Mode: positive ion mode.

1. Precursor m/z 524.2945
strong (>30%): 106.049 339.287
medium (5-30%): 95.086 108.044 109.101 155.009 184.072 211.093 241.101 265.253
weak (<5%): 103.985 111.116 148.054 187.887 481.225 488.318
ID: Lipid LPS 18:1 (C24H46NO9P, [M+H]+); chains and positions are not fixed. It comes off at 0.8 min.
Peak assignments: 95.086 = C7H11+; 106.049 = C3H8NO3+; 108.044 = C6H6NO+; 109.101 = C8H13+; 111.116 = C8H15+; 155.009 = C3H8O5P+; 184.072 = C5H15NO4P+; 339.287 = C21H39O3+

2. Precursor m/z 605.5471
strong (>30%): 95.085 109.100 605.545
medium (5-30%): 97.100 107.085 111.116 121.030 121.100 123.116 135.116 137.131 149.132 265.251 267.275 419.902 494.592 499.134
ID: Ion C39H73O4+, likely [M+H-H2O]+ of C39H74O5; structure open. Likely class: Glycerolipids. It comes off at 0.9 min.
Peak assignments: 95.085 = C7H11+; 97.100 = C7H13+; 107.085 = C8H11+; 109.100 = C8H13+; 111.116 = C8H15+; 121.100 = C9H13+; 123.116 = C9H15+; 135.116 = C10H15+; 137.131 = C10H17+; 149.132 = C11H17+; 265.251 = C18H33O+; 605.545 = C39H73O4+ precursor

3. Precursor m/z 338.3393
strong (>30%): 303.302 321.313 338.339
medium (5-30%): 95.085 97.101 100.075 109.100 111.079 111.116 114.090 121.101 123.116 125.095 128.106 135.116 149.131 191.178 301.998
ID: Ion C22H44NO+, likely [M+H]+ of C22H43NO; structure open. Likely class: Fatty Acyls. It comes off at 2.0 min.
Peak assignments: 95.085 = C7H11+; 97.101 = C7H13+; 100.075 = C5H10NO+; 109.100 = C8H13+; 111.079 = C7H11O+; 111.116 = C8H15+; 114.090 = C6H12NO+; 121.101 = C9H13+; 123.116 = C9H15+; 125.095 = C8H13O+; 128.106 = C7H14NO+; 135.116 = C10H15+; 149.131 = C11H17+; 303.302 = C22H39+ loss of H2O + NH3; 321.313 = C22H41O+ loss of NH3; 338.339 = C22H44NO+ precursor

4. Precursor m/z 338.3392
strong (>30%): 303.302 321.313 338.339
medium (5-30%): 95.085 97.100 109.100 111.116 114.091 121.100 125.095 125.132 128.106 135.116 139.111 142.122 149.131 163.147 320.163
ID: Ion C22H44NO+, likely [M+H]+ of C22H43NO; structure open. Likely class: Fatty Acyls. It comes off at 3.0 min.
Peak assignments: 95.085 = C7H11+; 97.100 = C7H13+; 109.100 = C8H13+; 111.116 = C8H15+; 114.091 = C6H12NO+; 121.100 = C9H13+; 125.095 = C8H13O+; 125.132 = C9H17+; 128.106 = C7H14NO+; 135.116 = C10H15+; 139.111 = C9H15O+; 142.122 = C8H16NO+; 149.131 = C11H17+; 163.147 = C12H19+; 303.302 = C22H39+ loss of H2O + NH3; 321.313 = C22H41O+ loss of NH3; 338.339 = C22H44NO+ precursor

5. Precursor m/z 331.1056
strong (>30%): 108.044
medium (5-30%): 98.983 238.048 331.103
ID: Ion C20H15N2O3+, likely [M+H]+ of C20H14N2O3; structure open. It comes off at 3.2 min.
Peak assignments: 108.044 = C6H6NO+; 238.048 = C14H8NO3+ loss of C6H7N; 331.103 = C20H15N2O3+ precursor

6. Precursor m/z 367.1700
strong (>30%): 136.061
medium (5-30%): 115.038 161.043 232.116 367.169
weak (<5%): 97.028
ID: Ion C15H23N6O5+, likely [M+H]+ of C15H22N6O5; structure open. Likely class: Purine nucleosides. It comes off at 4.1 min.
Peak assignments: 115.038 = C5H7O3+; 136.061 = C5H6N5+; 161.043 = C6H9O5+; 232.116 = C10H18NO5+; 367.169 = C15H23N6O5+ precursor
Ranked candidates for C15H22N6O5 [M+H]+: CC(C)C(N)C(=O)OC1C(CO)OC(n2cnc3c(N)ncnc32)C1O (in silico) 0.07; CC(C)C(N)C(=O)OC1C(O)C(CO)OC1n1cnc2c(N)ncnc21 (in silico) 0.06; other 0.87

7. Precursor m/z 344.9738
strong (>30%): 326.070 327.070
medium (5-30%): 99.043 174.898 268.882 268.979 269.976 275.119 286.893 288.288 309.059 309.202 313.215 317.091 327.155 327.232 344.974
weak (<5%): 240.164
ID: Not annotated. It comes off at 7.2 min.

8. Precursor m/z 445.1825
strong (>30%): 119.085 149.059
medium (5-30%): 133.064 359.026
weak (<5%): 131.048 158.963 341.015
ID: Ion C24H29O8+, likely [M+H]+ of C24H28O8; structure open. It comes off at 7.7 min.
Peak assignments: 119.085 = C9H11+; 131.048 = C9H7O+; 133.064 = C9H9O+; 149.059 = C9H9O2+

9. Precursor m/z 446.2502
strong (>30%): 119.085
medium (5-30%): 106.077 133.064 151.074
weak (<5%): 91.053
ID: Level 4: C25H36NO6+. It comes off at 8.2 min.
Peak assignments: 91.053 = C7H7+; 106.077 = C8H10+•; 119.085 = C9H11+; 133.064 = C9H9O+; 151.074 = C9H11O2+

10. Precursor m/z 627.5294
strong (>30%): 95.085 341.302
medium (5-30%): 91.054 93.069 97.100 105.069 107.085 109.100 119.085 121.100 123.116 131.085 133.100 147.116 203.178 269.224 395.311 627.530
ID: Ion C41H71O4+, likely [M+H-H2O]+ of C41H72O5; structure open. Likely class: Glycerolipids. It comes off at 8.8 min.
Peak assignments: 91.054 = C7H7+; 93.069 = C7H9+; 95.085 = C7H11+; 97.100 = C7H13+; 105.069 = C8H9+; 107.085 = C8H11+; 109.100 = C8H13+; 119.085 = C9H11+; 121.100 = C9H13+; 123.116 = C9H15+; 131.085 = C10H11+; 133.100 = C10H13+; 147.116 = C11H15+; 203.178 = C15H23+; 269.224 = C20H29+; 341.302 = C21H41O3+; 627.530 = C41H71O4+ precursor

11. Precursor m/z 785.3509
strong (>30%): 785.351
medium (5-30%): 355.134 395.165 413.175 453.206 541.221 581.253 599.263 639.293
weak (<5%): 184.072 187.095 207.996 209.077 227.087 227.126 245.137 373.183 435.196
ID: Ion C36H58NaO17+, likely [M+Na]+ of C36H58O17; structure open. Likely class: Carboxylic acids and derivatives. It comes off at 9.0 min.
Peak assignments: 184.072 = C9H12O4+•; 187.095 = C9H15O4+; 209.077 = C9H14NaO4+; 227.087 = C9H16NaO5+; 227.126 = C12H19O4+; 245.137 = C12H21O5+; 355.134 = C15H24NaO8+; 373.183 = C18H29O8+; 395.165 = C18H28NaO8+; 413.175 = C18H30NaO9+; 435.196 = C21H32NaO8+; 453.206 = C21H34NaO9+; 541.221 = C24H38NaO12+; 581.253 = C27H42NaO12+; 599.263 = C27H44NaO13+; 639.293 = C30H48NaO13+; 785.351 = C36H58NaO17+ precursor

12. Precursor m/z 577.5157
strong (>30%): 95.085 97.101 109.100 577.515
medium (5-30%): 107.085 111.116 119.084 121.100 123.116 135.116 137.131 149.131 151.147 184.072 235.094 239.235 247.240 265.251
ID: Composition C37H69O4+; not identified further. Likely class: Glycerolipids. It comes off at 9.2 min.
Peak assignments: 95.085 = C7H11+; 97.101 = C7H13+; 107.085 = C8H11+; 109.100 = C8H13+; 111.116 = C8H15+; 119.084 = C9H11+; 121.100 = C9H13+; 123.116 = C9H15+; 135.116 = C10H15+; 137.131 = C10H17+; 149.131 = C11H17+; 151.147 = C11H19+; 184.072 = C9H12O4+•; 239.235 = C16H31O+; 247.240 = C18H31+; 265.251 = C18H33O+; 577.515 = C37H69O4+ precursor

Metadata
Organism: Homo sapiens
MS platform: LTQ Orbitrap Velos
Preparation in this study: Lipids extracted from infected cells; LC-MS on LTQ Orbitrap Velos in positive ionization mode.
Dose: MOI 5
Time: 24 h post-infection
Strain: 2B4
Material: cells
Treatment: icSARS-CoV delta ORF6 mutant infection
Method: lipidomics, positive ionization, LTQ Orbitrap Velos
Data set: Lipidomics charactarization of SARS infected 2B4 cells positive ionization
